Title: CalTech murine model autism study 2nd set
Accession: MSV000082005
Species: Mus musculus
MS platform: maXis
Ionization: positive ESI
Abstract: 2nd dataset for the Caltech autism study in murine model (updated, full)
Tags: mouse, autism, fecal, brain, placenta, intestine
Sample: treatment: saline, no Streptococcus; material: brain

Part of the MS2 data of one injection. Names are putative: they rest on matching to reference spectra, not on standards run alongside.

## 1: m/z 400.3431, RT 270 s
[400.3437] 100 precursor
[357.2380] 1
[342.2719] 1
[341.2708] 4 C20H37O4+
[339.2268] 1
[299.1688] 1
[239.2399] 1
[144.1015] 1 C7H14NO2+
[85.0284] 20 C4H5O2+
-> Fragments are those of a acylcarnitine. Mass fits CAR 16:0, C23H45NO4, as [M+H]+. The spectrum gives chain length, not branching or attachment site.

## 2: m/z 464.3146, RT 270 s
[464.3142] 100 precursor
[447.3035] 2
[446.3023] 4 C23H45NO5P+
[391.2834] 2
[390.2838] 5
[342.1983] 2
[311.3093] 3
[310.3130] 9
[310.2721] 2
[309.9545] 2
[293.3071] 8
[293.2255] 2
[292.3000] 51 C20H38N+
[252.9960] 1
[198.0547] 3
[175.1366] 2
[173.0219] 5 C3H10O6P+
[155.0103] 7 C3H8O5P+
[142.0271] 3
[133.1049] 2
[98.9850] 2
[79.0549] 2
-> Tentative: LPE O-18:2 (C23H46NO6P, [M+H]+). The chain is known only by its carbons and double bonds. (ether lysophosphatidylethanolamine)

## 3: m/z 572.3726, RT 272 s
[572.3718] 100 precursor
[570.4072] 2
[544.9426] 2
[537.4970] 2
[529.7036] 2
[528.5104] 2
[528.0051] 2
[526.4625] 2
[523.2510] 2
[475.9328] 2
[404.9315] 2
[389.3266] 3
[389.3040] 4 C25H41O3+
[367.1963] 2
[315.2636] 2
[258.1124] 4 C15H16NO3+
[184.0729] 49 C5H15NO4P+
[124.9993] 11 C2H6O4P+
[121.1006] 2 C9H13+
[104.1067] 15 C5H14NO+
[99.9876] 2
[87.0464] 2
-> lysophosphatidylcholine; LPC 22:4; C30H54NO7P; [M+H]+. The chain is known only by its carbons and double bonds.

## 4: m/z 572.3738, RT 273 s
[572.3744] 100 precursor
[570.1475] 6
[569.2015] 7
[554.3190] 7
[536.9960] 11
[412.6852] 6
[373.0849] 6
[361.0327] 5
[354.1136] 6
[312.0359] 5
[293.2069] 5
[258.1177] 5
[256.2656] 7
[206.0156] 7
[185.0765] 12
[184.0736] 46 C5H15NO4P+
[173.0217] 7 C3H10O6P+
[152.0588] 6
[150.9786] 5 C3H4O5P+
[134.9976] 5
[124.9969] 10
[104.1065] 11 C5H14NO+
-> lysophosphatidylcholine; LPC 22:4; C30H54NO7P; [M+H]+. The chain is known only by its carbons and double bonds.

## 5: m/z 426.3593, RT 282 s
[426.3611] 100 precursor
[424.2834] 1
[409.0243] 1
[389.1063] 1
[386.1229] 1
[384.2535] 1
[380.7920] 1
[376.0179] 1
[367.2888] 3
[367.2544] 1
[349.2241] 2
[331.2200] 1
[320.3069] 2
[294.8505] 1
[269.1839] 2
[265.2477] 2
[204.9609] 1
[149.1313] 1
[144.1012] 3 C7H14NO2+
[121.0996] 1
[86.0310] 3
[85.0281] 29 C4H5O2+
-> The ion is C25H48NO4+. Likely class: Fatty Acyls. Confidence 0.99.
